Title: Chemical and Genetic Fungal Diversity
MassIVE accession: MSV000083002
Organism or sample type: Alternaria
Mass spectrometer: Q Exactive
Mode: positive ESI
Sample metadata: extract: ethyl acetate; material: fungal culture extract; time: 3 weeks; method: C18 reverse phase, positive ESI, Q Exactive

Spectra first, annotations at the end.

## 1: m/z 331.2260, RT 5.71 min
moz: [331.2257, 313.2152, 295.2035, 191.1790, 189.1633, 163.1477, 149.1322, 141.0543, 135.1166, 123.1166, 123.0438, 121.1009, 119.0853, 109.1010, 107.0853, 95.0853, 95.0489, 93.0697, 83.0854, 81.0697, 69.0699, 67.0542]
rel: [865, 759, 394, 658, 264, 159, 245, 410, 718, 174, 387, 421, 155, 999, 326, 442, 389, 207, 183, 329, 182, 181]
assignment: ["C21H31O3+ precursor", "C21H29O2+ (loss of H2O)", null, "C14H23+", "C14H21+", "C12H19+", "C11H17+", "C7H9O3+", "C10H15+", "C9H15+", "C7H7O2+", "C9H13+", "C9H11+", "C8H13+", "C8H11+", "C7H11+", "C6H7O+", "C7H9+", "C6H11+", "C6H9+", "C5H9+", "C5H7+"]
## 2: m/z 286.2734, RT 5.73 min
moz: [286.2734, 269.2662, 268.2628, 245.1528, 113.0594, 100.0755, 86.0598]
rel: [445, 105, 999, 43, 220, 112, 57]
assignment: ["C17H36NO2+ precursor", null, "C17H34NO+ (loss of H2O)", null, "C6H9O2+", "C5H10NO+", "C4H8NO+"]
## 3: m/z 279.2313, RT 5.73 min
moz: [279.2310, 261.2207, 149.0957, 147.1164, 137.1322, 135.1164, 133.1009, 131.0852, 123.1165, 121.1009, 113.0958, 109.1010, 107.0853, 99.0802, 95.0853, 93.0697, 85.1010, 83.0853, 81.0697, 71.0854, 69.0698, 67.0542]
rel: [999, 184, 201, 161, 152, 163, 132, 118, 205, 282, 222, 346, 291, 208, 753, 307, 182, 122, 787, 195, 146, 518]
assignment: ["C18H31O2+ precursor", "C18H29O+ (loss of H2O)", "C10H13O+", "C11H15+", "C10H17+", "C10H15+", "C10H13+", "C10H11+", "C9H15+", "C9H13+", "C7H13O+", "C8H13+", "C8H11+", "C6H11O+", "C7H11+", "C7H9+", "C6H13+", "C6H11+", "C6H9+", "C5H11+", "C5H9+", "C5H7+"]
## 4: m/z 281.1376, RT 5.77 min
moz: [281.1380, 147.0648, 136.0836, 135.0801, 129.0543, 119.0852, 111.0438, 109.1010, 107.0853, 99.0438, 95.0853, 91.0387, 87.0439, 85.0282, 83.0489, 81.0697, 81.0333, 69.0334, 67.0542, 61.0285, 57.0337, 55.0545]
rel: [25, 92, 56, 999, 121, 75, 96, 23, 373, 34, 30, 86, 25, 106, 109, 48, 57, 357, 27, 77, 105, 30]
assignment: ["C15H21O5+ precursor", "C6H11O4+", null, "C9H11O+", "C6H9O3+", "C9H11+", "C6H7O2+", null, "C8H11+", null, null, "C3H7O3+", null, "C4H5O2+", "C5H7O+", "C6H9+", "C5H5O+", "C4H5O+", null, "C2H5O2+", "C3H5O+", null]
## 5: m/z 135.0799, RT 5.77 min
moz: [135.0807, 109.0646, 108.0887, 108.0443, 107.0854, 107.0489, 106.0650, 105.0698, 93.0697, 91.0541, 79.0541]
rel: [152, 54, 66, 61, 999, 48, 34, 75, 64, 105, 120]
assignment: ["C9H11O+ precursor", "C7H9O+ (loss of C2H2)", null, null, "C8H11+ (loss of CO)", "C7H7O+ (loss of C2H4)", null, "C8H9+ (loss of CH2O)", "C7H9+ (loss of C2H2O)", "C7H7+ (loss of C2H4O)", "C6H7+ (loss of C3H4O)"]
## 6: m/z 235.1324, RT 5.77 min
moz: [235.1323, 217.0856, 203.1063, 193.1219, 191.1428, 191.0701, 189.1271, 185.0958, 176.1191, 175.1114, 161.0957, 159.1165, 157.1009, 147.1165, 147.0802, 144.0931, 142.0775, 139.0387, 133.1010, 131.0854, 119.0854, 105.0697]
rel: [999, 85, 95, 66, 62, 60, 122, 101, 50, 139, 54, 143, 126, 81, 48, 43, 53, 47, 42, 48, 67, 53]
assignment: ["C14H19O3+ precursor", null, "C13H15O2+ (loss of CH4O)", "C12H17O2+ (loss of C2H2O)", "C13H19O+ (loss of CO2)", "C11H11O3+ (loss of C3H8)", "C13H17O+ (loss of CH2O2)", "C13H13O+ (loss of CH6O2)", "C12H16O+•", "C12H15O+ (loss of C2H4O2)", "C11H13O+ (loss of C3H6O2)", "C12H15+ (loss of C2H4O3)", "C12H13+ (loss of C2H6O3)", "C11H15+ (loss of C3H4O3)", "C10H11O+ (loss of C4H8O2)", "C11H12+•", "C11H10+•", "C7H7O3+ (loss of C7H12)", "C10H13+", "C10H11+", "C9H11+", "C8H9+"]
## 7: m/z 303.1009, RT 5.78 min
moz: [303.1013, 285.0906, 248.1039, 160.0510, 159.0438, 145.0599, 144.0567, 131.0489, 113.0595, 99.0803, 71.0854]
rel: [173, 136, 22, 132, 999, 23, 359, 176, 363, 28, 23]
assignment: ["C20H15O3+ precursor", "C20H13O2+ (loss of H2O)", null, "C10H8O2+•", "C10H7O2+", null, "C10H8O+•", "C9H7O+", null, null, null]
## 8: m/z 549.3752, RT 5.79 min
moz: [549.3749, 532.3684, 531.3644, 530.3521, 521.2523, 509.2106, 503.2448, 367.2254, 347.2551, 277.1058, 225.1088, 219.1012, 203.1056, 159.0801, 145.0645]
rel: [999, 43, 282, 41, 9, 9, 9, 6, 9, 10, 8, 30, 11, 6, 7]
assignment: ["C30H54NaO7+ precursor", null, "C30H52NaO6+ (loss of H2O)", null, null, null, null, null, null, null, null, "C13H15O3+", "C13H15O2+", null, null]
## 9: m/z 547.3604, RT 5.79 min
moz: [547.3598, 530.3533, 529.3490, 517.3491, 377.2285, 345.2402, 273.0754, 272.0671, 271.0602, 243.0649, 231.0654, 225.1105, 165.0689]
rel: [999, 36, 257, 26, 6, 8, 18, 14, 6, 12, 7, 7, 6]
assignment: ["C30H52NaO7+ precursor", null, "C30H50NaO6+ (loss of H2O)", "C29H50NaO6+ (loss of CH2O)", null, null, null, null, null, null, null, null, null]
## 10: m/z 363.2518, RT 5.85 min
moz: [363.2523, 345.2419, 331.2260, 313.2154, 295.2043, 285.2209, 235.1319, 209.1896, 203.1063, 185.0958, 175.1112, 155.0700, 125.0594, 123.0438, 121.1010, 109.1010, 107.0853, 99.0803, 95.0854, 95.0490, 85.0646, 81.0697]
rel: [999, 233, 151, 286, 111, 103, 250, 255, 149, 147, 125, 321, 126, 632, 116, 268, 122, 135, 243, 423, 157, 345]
assignment: ["C22H35O4+ precursor", "C22H33O3+ (loss of H2O)", "C21H31O3+ (loss of CH4O)", "C21H29O2+ (loss of CH6O2)", "C21H27O+ (loss of CH8O3)", "C20H29O+ (loss of C2H6O3)", "C14H19O3+", "C14H25O+", "C13H15O2+", "C13H13O+", "C12H15O+", "C8H11O3+", "C7H9O2+", "C7H7O2+", "C9H13+", "C8H13+", "C8H11+", "C6H11O+", "C7H11+", "C6H7O+", "C5H9O+", "C6H9+"]
## 11: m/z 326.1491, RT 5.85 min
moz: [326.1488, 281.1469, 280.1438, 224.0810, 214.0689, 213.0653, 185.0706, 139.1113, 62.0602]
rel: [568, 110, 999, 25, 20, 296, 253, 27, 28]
assignment: ["C18H20N3O3+ precursor", null, "C17H18N3O+ (loss of CH2O2)", null, null, "C12H9N2O2+", "C11H9N2O+", null, null]
## 12: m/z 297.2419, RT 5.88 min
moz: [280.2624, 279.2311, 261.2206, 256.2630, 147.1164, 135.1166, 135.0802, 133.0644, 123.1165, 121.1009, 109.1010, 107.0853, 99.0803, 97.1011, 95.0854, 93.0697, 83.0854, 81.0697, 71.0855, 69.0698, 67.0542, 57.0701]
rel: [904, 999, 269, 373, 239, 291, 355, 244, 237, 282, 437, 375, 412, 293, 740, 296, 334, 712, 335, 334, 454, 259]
assignment: [null, "C18H31O2+ (loss of H2O)", "C18H29O+ (loss of 2 H2O)", null, "C11H15+", "C10H15+", "C9H11O+", "C9H9O+", "C9H15+", "C9H13+", "C8H13+", "C8H11+", "C6H11O+", "C7H13+", "C7H11+", "C7H9+", "C6H11+", "C6H9+", "C5H11+", "C5H9+", "C5H7+", "C4H9+"]
## 13: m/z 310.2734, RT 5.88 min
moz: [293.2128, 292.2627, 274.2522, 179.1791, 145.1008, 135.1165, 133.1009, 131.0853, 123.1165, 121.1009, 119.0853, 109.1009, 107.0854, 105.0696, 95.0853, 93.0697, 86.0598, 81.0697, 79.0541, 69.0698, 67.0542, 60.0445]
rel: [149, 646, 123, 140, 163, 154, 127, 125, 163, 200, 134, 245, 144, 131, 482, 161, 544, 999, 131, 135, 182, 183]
assignment: [null, "C19H34NO+ (loss of H2O)", "C19H32N+ (loss of 2 H2O)", "C13H23+", "C11H13+", "C10H15+", "C10H13+", "C10H11+", "C9H15+", "C9H13+", "C9H11+", "C8H13+", "C8H11+", "C8H9+", "C7H11+", "C7H9+", "C4H8NO+", "C6H9+", "C6H7+", "C5H9+", "C5H7+", "C2H6NO+"]
## 14: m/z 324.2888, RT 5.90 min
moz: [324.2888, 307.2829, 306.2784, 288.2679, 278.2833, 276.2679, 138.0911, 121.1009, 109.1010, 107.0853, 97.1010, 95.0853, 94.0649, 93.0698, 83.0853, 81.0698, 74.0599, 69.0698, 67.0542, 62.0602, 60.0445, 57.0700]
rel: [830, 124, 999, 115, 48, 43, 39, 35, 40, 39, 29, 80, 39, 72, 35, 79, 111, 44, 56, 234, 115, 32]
assignment: ["C20H38NO2+ precursor", null, "C20H36NO+ (loss of H2O)", "C20H34N+ (loss of 2 H2O)", "C19H36N+ (loss of CH2O2)", "C19H34N+ (loss of CH4O2)", null, null, null, null, null, "C7H11+", null, "C7H9+", null, "C6H9+", "C3H8NO+", "C5H9+", "C5H7+", "C2H8NO+", "C2H6NO+", null]
## 15: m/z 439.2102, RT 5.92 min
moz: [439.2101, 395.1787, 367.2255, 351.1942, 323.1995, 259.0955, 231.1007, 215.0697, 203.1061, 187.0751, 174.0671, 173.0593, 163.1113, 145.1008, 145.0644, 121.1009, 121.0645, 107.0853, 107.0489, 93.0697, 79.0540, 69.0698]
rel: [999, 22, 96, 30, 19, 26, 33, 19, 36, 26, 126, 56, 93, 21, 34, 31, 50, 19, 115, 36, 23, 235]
assignment: ["C26H31O6+ precursor", null, "C24H31O3+ (loss of C2O3)", "C23H27O3+ (loss of C3H4O3)", "C22H27O2+", "C15H15O4+", "C14H15O3+", "C13H11O3+", "C13H15O2+", "C12H11O2+", "C11H10O2+•", "C11H9O2+", "C11H15O+", "C11H13+", "C10H9O+", "C9H13+", "C8H9O+", "C8H11+", "C7H7O+", "C7H9+", "C6H7+", "C5H9+"]
## 16: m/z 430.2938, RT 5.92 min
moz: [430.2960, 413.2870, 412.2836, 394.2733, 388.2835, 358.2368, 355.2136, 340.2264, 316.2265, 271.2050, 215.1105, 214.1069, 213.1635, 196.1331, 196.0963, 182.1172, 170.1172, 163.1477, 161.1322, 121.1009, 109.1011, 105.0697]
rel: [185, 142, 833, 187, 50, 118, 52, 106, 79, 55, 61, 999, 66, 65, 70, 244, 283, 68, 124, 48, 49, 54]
assignment: ["C26H40NO4+ precursor", null, "C26H38NO3+ (loss of H2O)", "C26H36NO2+ (loss of 2 H2O)", "C24H38NO3+ (loss of C2H2O)", "C22H32NO3+ (*C1C=CC2CC(C)CC(C)C2C1C(=O)c1c(O)c(C(C)CC)n(C)c1O)", null, "C22H30NO2+ (loss of C4H10O2)", "C20H30NO2+", null, null, "C10H16NO4+", "C16H21+", "C11H18NO2+", "C10H14NO3+ (*C(=O)c1c(O)c(C(C)CC)n(C)c1O)", "C10H16NO2+", "C9H16NO2+ (*c1c(O)c(C(C)CC)n(C)c1O)", "C12H19+", "C12H17+", "C9H13+", "C8H13+", "C8H9+"]
## 17: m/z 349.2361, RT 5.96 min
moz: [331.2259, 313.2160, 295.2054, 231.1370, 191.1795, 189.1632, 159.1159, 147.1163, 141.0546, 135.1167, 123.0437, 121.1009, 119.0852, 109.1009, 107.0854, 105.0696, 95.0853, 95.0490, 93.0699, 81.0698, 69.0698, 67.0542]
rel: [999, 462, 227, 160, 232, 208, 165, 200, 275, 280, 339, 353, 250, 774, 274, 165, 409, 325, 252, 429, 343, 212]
assignment: ["C21H31O3+ (loss of H2O)", "C21H29O2+ (loss of 2 H2O)", "C21H27O+ (loss of 3 H2O)", null, null, null, "C12H15+", "C11H15+", null, "C10H15+", null, "C9H13+", "C9H11+", "C8H13+", "C8H11+", "C8H9+", "C7H11+", "C6H7O+", "C7H9+", "C6H9+", "C5H9+", "C5H7+"]
## 18: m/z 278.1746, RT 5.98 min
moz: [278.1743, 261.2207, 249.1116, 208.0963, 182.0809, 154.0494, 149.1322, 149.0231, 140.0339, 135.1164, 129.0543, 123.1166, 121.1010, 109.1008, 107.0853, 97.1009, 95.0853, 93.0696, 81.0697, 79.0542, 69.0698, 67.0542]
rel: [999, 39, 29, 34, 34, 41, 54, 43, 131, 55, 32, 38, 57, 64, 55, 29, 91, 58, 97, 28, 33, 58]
assignment: ["C16H24NO3+ precursor", null, null, "C11H14NO3+ (loss of C5H10)", "C9H12NO3+ (loss of C7H12)", "C7H8NO3+", "C11H17+", "C8H5O3+", "C6H6NO3+", "C10H15+", "C6H9O3+", "C9H15+", "C9H13+", "C8H13+", "C8H11+", "C7H13+", "C7H11+", "C7H9+", "C6H9+", "C6H7+", "C5H9+", "C5H7+"]
## 19: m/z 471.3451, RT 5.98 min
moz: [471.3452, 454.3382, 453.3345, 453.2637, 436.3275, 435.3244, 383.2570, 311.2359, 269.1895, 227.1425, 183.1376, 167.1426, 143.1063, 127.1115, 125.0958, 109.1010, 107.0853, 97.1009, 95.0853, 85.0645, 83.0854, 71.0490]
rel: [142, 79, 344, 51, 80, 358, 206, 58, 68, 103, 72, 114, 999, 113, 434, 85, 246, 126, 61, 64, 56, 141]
assignment: ["C30H47O4+ precursor", null, "C30H45O3+ (loss of H2O)", null, null, "C30H43O2+ (loss of 2 H2O)", "C25H35O3+ (loss of C5H12O)", "C22H31O+", "C19H25O+", "C16H19O+", "C11H19O2+", "C11H19O+", "C8H15O2+", "C8H15O+", "C8H13O+", "C8H13+", "C8H11+", "C7H13+", "C7H11+", "C5H9O+", "C6H11+", "C4H7O+"]
## 20: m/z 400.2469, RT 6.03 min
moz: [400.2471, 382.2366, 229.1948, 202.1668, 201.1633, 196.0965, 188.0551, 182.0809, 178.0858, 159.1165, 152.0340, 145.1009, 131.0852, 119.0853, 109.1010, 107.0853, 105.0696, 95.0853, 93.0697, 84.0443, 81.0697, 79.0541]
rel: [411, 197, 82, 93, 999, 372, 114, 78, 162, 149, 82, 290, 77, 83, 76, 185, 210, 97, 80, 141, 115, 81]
assignment: ["C24H34NO4+ precursor", "C24H32NO3+ (loss of H2O)", null, null, "C15H21+", "C10H14NO3+", null, "C9H12NO3+", "C10H12NO2+", "C12H15+", "C7H6NO3+", "C11H13+", "C10H11+", "C9H11+", "C8H13+", "C8H11+", "C8H9+", "C7H11+", "C7H9+", "C4H6NO+", "C6H9+", "C6H7+"]
## 21: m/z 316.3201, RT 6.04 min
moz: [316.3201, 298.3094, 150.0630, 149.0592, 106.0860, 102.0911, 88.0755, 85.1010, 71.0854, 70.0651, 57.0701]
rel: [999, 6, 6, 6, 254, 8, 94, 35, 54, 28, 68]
assignment: ["C19H42NO2+ precursor", null, null, null, null, null, null, "C6H13+", "C5H11+", null, "C4H9+"]
## 22: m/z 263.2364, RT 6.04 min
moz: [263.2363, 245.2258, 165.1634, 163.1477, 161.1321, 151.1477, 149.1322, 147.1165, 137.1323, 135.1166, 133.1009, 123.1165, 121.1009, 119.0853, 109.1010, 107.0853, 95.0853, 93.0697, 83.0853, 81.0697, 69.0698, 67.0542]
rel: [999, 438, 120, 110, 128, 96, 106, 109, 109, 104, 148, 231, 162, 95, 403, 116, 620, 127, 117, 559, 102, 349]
assignment: ["C18H31O+ precursor", "C18H29+ (loss of H2O)", "C12H21+ (loss of C6H10O)", "C12H19+", "C12H17+", "C11H19+", "C11H17+", "C11H15+", "C10H17+", "C10H15+", "C10H13+", "C9H15+", "C9H13+", "C9H11+", "C8H13+", "C8H11+", "C7H11+", "C7H9+", "C6H11+", "C6H9+", "C5H9+", "C5H7+"]
## 23: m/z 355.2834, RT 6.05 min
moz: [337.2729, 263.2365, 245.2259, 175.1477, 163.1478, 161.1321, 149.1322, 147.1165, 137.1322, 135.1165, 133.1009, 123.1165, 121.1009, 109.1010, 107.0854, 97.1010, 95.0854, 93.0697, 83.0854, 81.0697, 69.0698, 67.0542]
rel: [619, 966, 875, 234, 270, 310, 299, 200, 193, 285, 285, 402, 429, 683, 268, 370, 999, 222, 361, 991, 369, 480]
assignment: ["C21H37O3+ (loss of H2O)", "C18H31O+ (loss of C3H8O3)", "C18H29+", "C13H19+", "C12H19+", "C12H17+", "C11H17+", "C11H15+", "C10H17+", "C10H15+", "C10H13+", "C9H15+", "C9H13+", "C8H13+", "C8H11+", "C7H13+", "C7H11+", "C7H9+", "C6H11+", "C6H9+", "C5H9+", "C5H7+"]
## 24: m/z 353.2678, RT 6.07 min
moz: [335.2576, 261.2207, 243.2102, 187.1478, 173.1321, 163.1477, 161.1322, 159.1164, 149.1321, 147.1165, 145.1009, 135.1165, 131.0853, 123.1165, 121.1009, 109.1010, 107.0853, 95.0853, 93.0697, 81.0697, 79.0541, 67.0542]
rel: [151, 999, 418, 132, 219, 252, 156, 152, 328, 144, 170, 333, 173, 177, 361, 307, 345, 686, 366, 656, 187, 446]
assignment: ["C21H35O3+ (loss of H2O)", "C18H29O+ (loss of C3H8O3)", "C18H27+", "C14H19+", "C13H17+", "C12H19+", "C12H17+", "C12H15+", "C11H17+", "C11H15+", "C11H13+", "C10H15+", "C10H11+", "C9H15+", "C9H13+", "C8H13+", "C8H11+", "C7H11+", "C7H9+", "C6H9+", "C6H7+", "C5H7+"]
## 25: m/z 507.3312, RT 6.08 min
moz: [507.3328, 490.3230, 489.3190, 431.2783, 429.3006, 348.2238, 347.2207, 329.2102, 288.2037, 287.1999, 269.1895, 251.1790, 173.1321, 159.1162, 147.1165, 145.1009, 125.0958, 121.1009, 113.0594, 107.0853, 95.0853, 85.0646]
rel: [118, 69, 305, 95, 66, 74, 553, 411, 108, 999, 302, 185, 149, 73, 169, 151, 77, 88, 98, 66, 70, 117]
assignment: ["C29H47O7+ precursor", null, "C29H45O6+ (loss of H2O)", "C26H39O5+ (loss of C3H8O2)", null, null, "C21H31O4+", "C21H29O3+", null, "C19H27O2+", "C19H25O+", "C19H23+", "C13H17+", "C12H15+", "C11H15+", "C11H13+", "C8H13O+", "C9H13+", "C6H9O2+", "C8H11+", "C7H11+", "C5H9O+"]

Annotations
1 (331.2260): Ion formula C21H31O3+; adduct and structure open. Likely class: Prenol lipids.
2 (286.2734): C17H36NO2+; most likely C17H35NO2 as [M+H]+. No structure assigned.
3 (279.2313): Ion formula C18H31O2+; adduct and structure open. Likely class: Fatty Acyls.
4 (281.1376): Ion formula C15H21O5+; adduct and structure open.
Structure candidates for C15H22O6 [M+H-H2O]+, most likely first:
Cc1ccc(C2OC(CO)C(O)C(C(O)CO)O2)cc1C (27%)
Cc1ccc(C2OCC(O)C(C(O)C(O)CO)O2)cc1C (9%)
Cc1ccc(C2OCC(O)C(C(O)C(O)CO)O2)c(C)c1 (7%)
none of these (57%)
5 (135.0799): Ion formula C9H11O+; adduct and structure open. Likely class: Benzene and substituted derivatives. Co-elutes with 4, which gives this ion as a fragment: possibly formed in the source.
6 (235.1324): Ion formula C14H19O3+; adduct and structure open. Likely class: Pyrans.
7 (303.1009): Ion formula C20H15O3+; adduct and structure open.
8 (549.3752): C30H54NaO7+; most likely C30H54O7 as [M+Na]+. No structure assigned.
9 (547.3604): C30H52NaO7+; most likely C30H52O7 as [M+Na]+. No structure assigned. Likely class: Prenol lipids.
10 (363.2518): Ion formula C22H35O4+; adduct and structure open. Likely class: Prenol lipids.
11 (326.1491): C18H20N3O3+; most likely C18H19N3O3 as [M+H]+. No structure assigned.
Structure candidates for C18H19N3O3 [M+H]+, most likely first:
CCC(C)C(NC(=O)c1cc2c(cn1)[nH]c1ccccc12)C(=O)O (5%)
CC(C)CC(NC(=O)c1nccc2c1[nH]c1ccccc12)C(=O)O (in silico) (4%)
CC(C)CC(NC(=O)c1cc2c(cn1)[nH]c1ccccc12)C(=O)O (3%)
none of these (88%)
12 (297.2419): Ion formula C18H33O3+; adduct and structure open.
13 (310.2734): Ion formula C19H36NO2+; adduct and structure open.
14 (324.2888): Ion formula C20H38NO2+; adduct and structure open.
15 (439.2102): Ion formula C26H31O6+; adduct and structure open.
16 (430.2938): [M+H]+ of C26H39NO4; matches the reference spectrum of C1(C)CC(C)C2C(C=CC(C3(C)OC3C)C2C(=O)c2c(O)c(C(C)CC)n(C)c2O)C1.
17 (349.2361): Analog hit: FA 18:2;O3 | [M+H-2H2O]+ | delta +56.0262 | +C3H4O. Ion formula C21H33O4+. The link is tentative.
18 (278.1746): C16H24NO3+; most likely C16H23NO3 as [M+H]+. No structure assigned.
Structure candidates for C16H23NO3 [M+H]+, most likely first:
Cordypyridone B, C=CC1(C)CC(C)CC(C)C1c1c(O)ccn(O)c1=O (17%)
CC1CC(C)C2c3c(ccn(O)c3=O)OC(C)C2(C)C1 (8%)
Asperpyridone A, COn1ccc2c(c1=O)C1C(C)CC(C)CC1C(C)O2 (4%)
Hypocrellutin A, CC1CC(C)C2c3c(ccn(O)c3=O)OC(C)(C1)C2C (4%)
Methyl pyridoxatin, C=CC1CC(C)CC(C)C1c1c(O)ccn(OC)c1=O (3%)
none of these (64%)
19 (471.3451): Ion formula C30H47O4+; adduct and structure open.
20 (400.2469): [M+H]+, C24H33NO4, CC=CC=CC1C=CC2CC(C)CCC2C1(C)C(O)=C1C(=O)C(C(C)O)N=C1O, Altersetin [level 2] Alternative with the same formula: CC=CC=CC1C=CC2CC(C)CCC2C1(C)C(=O)c1c(O)[nH]c(C(C)O)c1O. Class: Pyrrolines.
21 (316.3201): Ion formula C19H42NO2+; adduct and structure open.
22 (263.2364): Ion formula C18H31O+; adduct and structure open. Likely class: Fatty Acyls.
23 (355.2834): Ion formula C21H39O4+; adduct and structure open.
24 (353.2678): Lipid MG 18:3 (C21H36O4, [M+H]+); chains and positions are not fixed.
25 (507.3312): C29H47O7+; most likely C29H46O7 as [M+H]+. No structure assigned.
